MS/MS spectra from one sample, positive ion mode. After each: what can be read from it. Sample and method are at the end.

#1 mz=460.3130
S over 33%: m/z 89.0599 [C4H9O2+], 99.0806 [C6H11O+], 133.0861 [C6H13O3+], 143.1069 [C8H15O2+], 443.2855 [C20H43O10+ (loss of NH3)]
M 8 to 33%: m/z 81.0701 [C6H9+], 87.0442 [C4H7O2+], 177.1126 [C8H17O4+], 283.1754 [C12H27O7+]
W up to 8%: m/z 425.2757 [C20H41O9+ (loss of H2O + NH3)], 447.3479
Ion C20H46NO10+, likely [M+NH4]+ of C20H42O10; structure open. (p = 0.97). RT 4.8 min.

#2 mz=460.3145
S over 33%: m/z 89.0599 [C4H9O2+], 99.0806 [C6H11O+], 133.0861 [C6H13O3+], 143.1069 [C8H15O2+], 443.2859 [C20H43O10+ (loss of NH3)]
M 8 to 33%: m/z 81.0702 [C6H9+], 87.0443 [C4H7O2+], 177.1125 [C8H17O4+], 187.1331 [C10H19O3+], 195.1231 [C8H19O5+], 231.1594 [C12H23O4+], 249.1699 [C12H25O5+]
W up to 8%: m/z 107.0704 [C4H11O3+], 337.2224
Ion C20H46NO10+, likely [M+NH4]+ of C20H42O10; structure open. (p = 1.00). RT 4.9 min.

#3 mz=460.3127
S over 33%: m/z 89.0599 [C4H9O2+], 99.0806 [C6H11O+], 133.0861 [C6H13O3+], 143.1069 [C8H15O2+], 443.2858 [C20H43O10+ (loss of NH3)]
M 8 to 33%: m/z 81.0702 [C6H9+], 87.0442 [C4H7O2+], 151.0971 [C6H15O4+], 177.1127 [C8H17O4+], 187.1334 [C10H19O3+], 231.1597 [C12H23O4+], 293.1962
W up to 8%: m/z 195.1232 [C8H19O5+], 249.1705 [C12H25O5+]
Ion C20H46NO10+, likely [M+NH4]+ of C20H42O10; structure open. Class: Organooxygen compounds. (p = 0.99). RT 4.9 min.

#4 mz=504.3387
S over 33%: m/z 89.0599 [C4H9O2+], 99.0806 [C6H11O+], 133.0861 [C6H13O3+], 487.3121 [C22H47O11+ (loss of NH3)]
M 8 to 33%: m/z 81.0701 [C6H9+], 87.0443 [C4H7O2+], 177.1126 [C8H17O4+], 187.1333 [C10H19O3+], 283.1751 [C12H27O7+]
W up to 8%: m/z 107.0704 [C4H11O3+], 143.1070 [C8H15O2+]
Ion C22H50NO11+, likely [M+NH4]+ of C22H46O11; structure open. Class: Organooxygen compounds. (p = 0.98). RT 5.0 min.

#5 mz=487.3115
S over 33%: m/z 89.0599 [C4H9O2+], 133.0862 [C6H13O3+]
M 8 to 33%: m/z 81.0700 [C6H9+], 87.0443 [C4H7O2+], 99.0806 [C6H11O+], 143.1072 [C8H15O2+], 177.1125 [C8H17O4+]
W up to 8%: m/z 151.0967 [C6H15O4+], 447.3480, 487.3080 [precursor]
Ion C22H47O11+, likely [M+H]+ of C22H46O11; structure open. (p = 0.97). RT 5.1 min.

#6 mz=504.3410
S over 33%: m/z 89.0599 [C4H9O2+], 133.0861 [C6H13O3+]
M 8 to 33%: m/z 81.0702 [C6H9+], 87.0442 [C4H7O2+], 99.0806 [C6H11O+], 143.1069 [C8H15O2+], 151.0966 [C6H15O4+], 177.1125 [C8H17O4+], 187.1332 [C10H19O3+], 231.1596 [C12H23O4+], 487.3118 [C22H47O11+ (loss of NH3)]
W up to 8%: m/z 195.1227 [C8H19O5+], 293.1964, 337.2232
Ion C22H50NO11+, likely [M+NH4]+ of C22H46O11; structure open. Class: Organooxygen compounds. (p = 1.00). RT 5.1 min.

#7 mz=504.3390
S over 33%: m/z 89.0599 [C4H9O2+], 133.0861 [C6H13O3+]
M 8 to 33%: m/z 81.0702 [C6H9+], 87.0443 [C4H7O2+], 99.0805 [C6H11O+], 143.1069 [C8H15O2+], 151.0968 [C6H15O4+], 177.1126 [C8H17O4+], 187.1335 [C10H19O3+], 195.1232 [C8H19O5+], 231.1592 [C12H23O4+], 487.3112 [C22H47O11+ (loss of NH3)]
W up to 8%: m/z 293.1971, 337.2232
Ion C22H50NO11+, likely [M+NH4]+ of C22H46O11; structure open. Class: Organooxygen compounds. (p = 0.99). RT 5.1 min.

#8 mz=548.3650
S over 33%: m/z 89.0599 [C4H9O2+], 99.0806 [C6H11O+], 133.0861 [C6H13O3+]
M 8 to 33%: m/z 81.0701 [C6H9+], 87.0443 [C4H7O2+], 177.1125 [C8H17O4+], 187.1329 [C10H19O3+], 327.2014 [C14H31O8+], 531.3383 [C24H51O12+ (loss of NH3)]
W up to 8%: m/z 107.0704 [C4H11O3+], 143.1067 [C8H15O2+]
Ion C24H54NO12+, likely [M+NH4]+ of C24H50O12; structure open. Class: Organooxygen compounds. (p = 0.99). RT 5.2 min.

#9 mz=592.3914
S over 33%: m/z 89.0599 [C4H9O2+], 99.0806 [C6H11O+], 133.0861 [C6H13O3+]
M 8 to 33%: m/z 81.0701 [C6H9+], 87.0442 [C4H7O2+], 177.1122 [C8H17O4+], 187.1332 [C10H19O3+], 575.3657 [C26H55O13+ (loss of NH3)]
W up to 8%: m/z 107.0705 [C4H11O3+], 131.0703 [C6H11O3+], 143.1071 [C8H15O2+], 371.2285 [C16H35O9+]
Ion C26H58NO13+, likely [M+NH4]+ of C26H54O13; structure open. Class: Organooxygen compounds. (p = 0.98). RT 5.3 min.

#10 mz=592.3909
S over 33%: m/z 89.0599 [C4H9O2+], 99.0806 [C6H11O+], 133.0861 [C6H13O3+]
M 8 to 33%: m/z 81.0702 [C6H9+], 87.0443 [C4H7O2+], 143.1069 [C8H15O2+], 177.1124 [C8H17O4+], 187.1331 [C10H19O3+], 575.3643 [C26H55O13+ (loss of NH3)]
W up to 8%: m/z 239.1494 [C10H23O6+], 283.1745 [C12H27O7+]
Ion C26H58NO13+, likely [M+NH4]+ of C26H54O13; structure open. Class: Organooxygen compounds. (p = 0.99). RT 5.4 min.

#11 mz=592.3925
S over 33%: m/z 89.0599 [C4H9O2+], 133.0861 [C6H13O3+]
M 8 to 33%: m/z 81.0702 [C6H9+], 87.0443 [C4H7O2+], 99.0806 [C6H11O+], 143.1068 [C8H15O2+], 177.1126 [C8H17O4+], 187.1332 [C10H19O3+], 575.3649 [C26H55O13+ (loss of NH3)]
W up to 8%: m/z 239.1494 [C10H23O6+]
Ion C26H58NO13+, likely [M+NH4]+ of C26H54O13; structure open. Class: Organooxygen compounds. (p = 0.99). RT 5.4 min.

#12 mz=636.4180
S over 33%: m/z 89.0599 [C4H9O2+], 133.0861 [C6H13O3+]
M 8 to 33%: m/z 81.0702 [C6H9+], 87.0443 [C4H7O2+], 99.0806 [C6H11O+], 143.1069 [C8H15O2+], 177.1125 [C8H17O4+], 187.1333 [C10H19O3+], 619.3915 [C28H59O14+ (loss of NH3)]
W up to 8%: m/z 131.0707 [C6H11O3+], 239.1490 [C10H23O6+], 283.1754 [C12H27O7+]
Ion C28H62NO14+, likely [M+NH4]+ of C28H58O14; structure open. (p = 0.99). RT 5.5 min.

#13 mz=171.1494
S over 33%: m/z 89.0711 [C3H9N2O+ (loss of C6H10)], 171.1494 [precursor]
M 8 to 33%: m/z 83.0857 [C6H11+ (loss of C3H8N2O)]
W up to 8%: m/z 97.0649 [C6H9O+ (loss of C3H10N2)]
Ion C9H19N2O+, likely [M+H]+ of C9H18N2O; structure open. (p = 0.92). RT 5.6 min.
Candidates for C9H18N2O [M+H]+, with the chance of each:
2-amino-N-cyclohexylpropanamide, CC(N)C(=O)NC1CCCCC1: 8%
2-(methylamino)-N-(1-methylcyclopentyl)acetamide, CNCC(=O)NC1(C)CCCC1: 4%
1-Cyclohexyl-3-ethylurea, CCNC(=O)NC1CCCCC1: 4%
none of these: 84%

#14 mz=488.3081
S over 33%: m/z 89.0598 [C4H9O2+], 117.0547 [C5H9O3+], 133.0861 [C6H13O3+]
M 8 to 33%: m/z 81.0702 [C6H9+], 87.0443 [C4H7O2+], 99.0806 [C6H11O+], 143.1069 [C8H15O2+], 177.1127 [C8H17O4+], 239.1496 [C10H23O6+], 471.2817 [C21H43O11+ (loss of NH3)]
W up to 8%: m/z 187.1327 [C10H19O3+], 447.3452
Ion C21H46NO11+, likely [M+NH4]+ of C21H42O11; structure open. (p = 0.99). RT 5.8 min.

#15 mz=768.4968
S over 33%: m/z 89.0599 [C4H9O2+], 133.0861 [C6H13O3+]
M 8 to 33%: m/z 87.0443 [C4H7O2+], 99.0806 [C6H11O+], 177.1126 [C8H17O4+]
W up to 8%: m/z 86.0601, 131.0705 [C6H11O3+], 143.1070 [C8H15O2+], 751.4688 [C34H71O17+ (loss of NH3)]
Ion C34H74NO17+, likely [M+NH4]+ of C34H70O17; structure open. (p = 0.91). RT 5.8 min.
Candidates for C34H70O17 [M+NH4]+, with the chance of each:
CCC(CO)(COCCOCCOCCOCCOCCOCCOCCO)COCCOCCOCCOCCOCCOCCOCCO (in silico): 7%
CCC(COCCOCCOCCOCCO)(COCCOCCOCCOCCOCCO)COCCOCCOCCOCCOCCO (in silico): 4%
none of these: 89%

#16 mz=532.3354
S over 33%: m/z 89.0599 [C4H9O2+], 117.0548 [C5H9O3+], 133.0861 [C6H13O3+]
M 8 to 33%: m/z 81.0702 [C6H9+], 87.0445 [C4H7O2+], 99.0806 [C6H11O+], 143.1070 [C8H15O2+], 177.1125 [C8H17O4+], 187.1335 [C10H19O3+], 515.3063 [C23H47O12+ (loss of NH3)]
W up to 8%: m/z 161.0818 [C7H13O4+], 171.1015 [C9H15O3+], 231.1591 [C12H23O4+], 447.3466
Ion C23H50NO12+, likely [M+NH4]+ of C23H46O12; structure open. (p = 0.99). RT 5.9 min.

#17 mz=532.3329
S over 33%: m/z 89.0599 [C4H9O2+], 99.0805 [C6H11O+], 117.0548 [C5H9O3+], 133.0861 [C6H13O3+], 143.1068 [C8H15O2+]
M 8 to 33%: m/z 81.0702 [C6H9+], 87.0442 [C4H7O2+], 161.0808 [C7H13O4+], 177.1121 [C8H17O4+], 187.1330 [C10H19O3+], 231.1594 [C12H23O4+], 515.3098
Ion C23H50NO12+, likely [M+NH4]+ of C23H46O12; structure open. (p = 0.99). RT 6.0 min.

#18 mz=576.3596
S over 33%: m/z 89.0599 [C4H9O2+], 117.0548 [C5H9O3+], 133.0861 [C6H13O3+]
M 8 to 33%: m/z 81.0702 [C6H9+], 87.0444 [C4H7O2+], 99.0806 [C6H11O+], 143.1070 [C8H15O2+], 177.1124 [C8H17O4+], 187.1328 [C10H19O3+]
W up to 8%: m/z 231.1597 [C12H23O4+], 559.3305
Ion C25H54NO13+, likely [M+NH4]+ of C25H50O13; structure open. (p = 1.00). RT 6.1 min.

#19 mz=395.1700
S over 33%: m/z 395.1708 [precursor]
M 8 to 33%: m/z 211.1120 [C15H15O+], 215.1071 [C14H15O2+], 243.1382 [C16H19O2+], 253.1229 [C17H17O2+], 271.1325 [C17H19O3+], 285.1487 [C18H21O3+], 289.1428, 299.1277 [C18H19O4+ (loss of C2H8O4)], 313.1437 [C19H21O4+ (loss of CH6O4)], 317.1377, 331.1554 [C19H23O5+ (loss of CH2O2 + H2O)], 363.1465, 377.1608 [C20H25O7+ (loss of H2O)]
Ion C20H27O8+, likely [M+H]+ of C20H26O8; structure open. (p = 0.95). RT 6.2 min.

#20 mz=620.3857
S over 33%: m/z 89.0599 [C4H9O2+], 117.0547 [C5H9O3+], 133.0861 [C6H13O3+]
M 8 to 33%: m/z 81.0700 [C6H9+], 84.0810, 87.0441 [C4H7O2+], 99.0807 [C6H11O+], 113.0962 [C7H13O+], 171.1018 [C9H15O3+], 177.1126 [C8H17O4+], 231.1595 [C12H23O4+]
W up to 8%: m/z 86.0602, 86.0965, 143.1068 [C8H15O2+]
Ion C27H58NO14+, likely [M+NH4]+ of C27H54O14; structure open. (p = 0.98). RT 6.3 min.

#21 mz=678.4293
S over 33%: m/z 87.0442 [C4H7O2+], 89.0598 [C4H9O2+], 99.0442 [C5H7O2+], 99.0806 [C6H11O+], 131.0704 [C6H11O3+], 133.0861 [C6H13O3+]
M 8 to 33%: m/z 81.0701 [C6H9+], 143.1070 [C8H15O2+], 175.0966 [C8H15O4+], 177.1123 [C8H17O4+]
W up to 8%: m/z 84.0810, 187.1333 [C10H19O3+], 239.1495 [C10H23O6+], 661.4001 [C30H61O15+ (loss of NH3)]
Ion C30H64NO15+, likely [M+NH4]+ of C30H60O15; structure open. (p = 0.98). RT 6.5 min.

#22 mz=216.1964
S over 33%: m/z 198.1858 [C12H24NO+ (loss of H2O)], 216.1965 [precursor]
M 8 to 33%: m/z 128.1071 [C7H14NO+ (loss of C5H12O)], 156.1021, 184.1335
W up to 8%: m/z 93.0701 [C7H9+], 95.0856 [C7H11+], 100.0760 [C5H10NO+], 114.0916 [C6H12NO+], 121.1016 [C9H13+ (loss of C3H13NO2)], 139.1124 [C9H15O+ (loss of C3H11NO)], 142.1235 [C8H16NO+ (loss of C4H10O)], 166.0942, 199.0746
Composition C12H26NO2+; not identified further. (p = 1.00). RT 6.5 min.

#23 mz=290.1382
S over 33%: m/z 209.0966 [C15H13O+ (loss of CH7NO3)], 227.1073 [C15H15O2+ (loss of CH5NO2)], 255.1016 [C16H15O3+ (loss of H2O + NH3)], 273.1118 [C16H17O4+ (loss of NH3)]
M 8 to 33%: m/z 133.0289 [C8H5O2+], 135.0809 [C9H11O+], 163.0757 [C10H11O2+], 181.0866 [C10H13O3+], 183.1172 [C14H15+], 195.1022 [C11H15O3+ (loss of C5H5NO)], 211.1123 [C15H15O+ (loss of CH5NO3)], 223.0964 [C12H15O4+ (loss of C4H5N)], 241.1073
W up to 8%: m/z 213.1119 [C11H17O4+ (loss of C5H3N)]
Ion C16H20NO4+, likely [M+NH4]+ of C16H16O4; structure open. (p = 0.97). RT 6.5 min.

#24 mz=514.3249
S over 33%: m/z 89.0599 [C4H9O2+], 99.0442 [C5H7O2+]
M 8 to 33%: m/z 99.0806 [C6H11O+], 133.0860 [C6H13O3+], 143.1069 [C8H15O2+], 177.1125 [C8H17O4+], 497.2932
W up to 8%: m/z 81.0702 [C6H9+], 87.0443 [C4H7O2+], 114.0917, 117.0547 [C5H9O3+], 187.1332 [C10H19O3+], 242.1749 [C13H24NO3+], 355.2605
Ion C23H48NO11+, likely [M+NH4]+ of C23H44O11; structure open. (p = 0.94). RT 6.5 min.

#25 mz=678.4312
S over 33%: m/z 87.0443 [C4H7O2+], 89.0599 [C4H9O2+], 99.0442 [C5H7O2+], 131.0705 [C6H11O3+], 133.0861 [C6H13O3+]
M 8 to 33%: m/z 81.0699 [C6H9+], 84.0811, 86.0602, 86.0966, 99.0806 [C6H11O+], 143.1071 [C8H15O2+], 175.0968 [C8H15O4+], 177.1125 [C8H17O4+], 187.1333 [C10H19O3+]
Ion C30H64NO15+, likely [M+NH4]+ of C30H60O15; structure open. (p = 0.96). RT 6.5 min.

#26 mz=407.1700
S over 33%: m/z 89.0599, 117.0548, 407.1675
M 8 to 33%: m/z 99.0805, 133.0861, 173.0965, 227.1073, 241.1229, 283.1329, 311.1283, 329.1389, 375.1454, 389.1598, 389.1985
Not annotated. RT 6.5 min.

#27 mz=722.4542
S over 33%: m/z 87.0442 [C4H7O2+], 89.0599 [C4H9O2+], 99.0442 [C5H7O2+], 131.0704 [C6H11O3+], 133.0861 [C6H13O3+]
M 8 to 33%: m/z 81.0700 [C6H9+], 84.0809, 86.0603, 86.0966, 99.0805 [C6H11O+], 143.1069 [C8H15O2+], 175.0967 [C8H15O4+], 177.1127 [C8H17O4+]
W up to 8%: m/z 187.1331 [C10H19O3+]
Ion C32H68NO16+, likely [M+NH4]+ of C32H64O16; structure open. (p = 0.97). RT 6.6 min.

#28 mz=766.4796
S over 33%: m/z 87.0443 [C4H7O2+], 89.0599 [C4H9O2+], 99.0442 [C5H7O2+], 131.0705 [C6H11O3+], 133.0862 [C6H13O3+]
M 8 to 33%: m/z 84.0811, 86.0603, 86.0966, 99.0806 [C6H11O+], 120.0813, 127.0869, 171.0773, 175.0967 [C8H15O4+], 177.1132 [C8H17O4+]
Composition C34H72NO17+; not identified further. (p = 0.96). RT 6.7 min.

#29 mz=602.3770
S over 33%: m/z 89.0599 [C4H9O2+], 99.0442 [C5H7O2+], 133.0861 [C6H13O3+]
M 8 to 33%: m/z 87.0442 [C4H7O2+], 99.0805 [C6H11O+], 177.1126 [C8H17O4+]
W up to 8%: m/z 81.0701 [C6H9+], 143.1068 [C8H15O2+], 187.1330 [C10H19O3+], 585.3487 [C27H53O13+ (loss of NH3)]
Ion C27H56NO13+, likely [M+NH4]+ of C27H52O13; structure open. (p = 0.99). RT 6.7 min.

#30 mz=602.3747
S over 33%: m/z 89.0599 [C4H9O2+], 99.0442 [C5H7O2+]
M 8 to 33%: m/z 99.0807 [C6H11O+], 133.0861 [C6H13O3+], 143.1070 [C8H15O2+]
W up to 8%: m/z 81.0701 [C6H9+], 87.0443 [C4H7O2+], 177.1123 [C8H17O4+], 215.1283 [C11H19O4+]
Ion C27H56NO13+, likely [M+NH4]+ of C27H52O13; structure open. (p = 0.98). RT 6.7 min.

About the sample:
Source given for the study: environmental samples
Mass spectrometer: Q Exactive
This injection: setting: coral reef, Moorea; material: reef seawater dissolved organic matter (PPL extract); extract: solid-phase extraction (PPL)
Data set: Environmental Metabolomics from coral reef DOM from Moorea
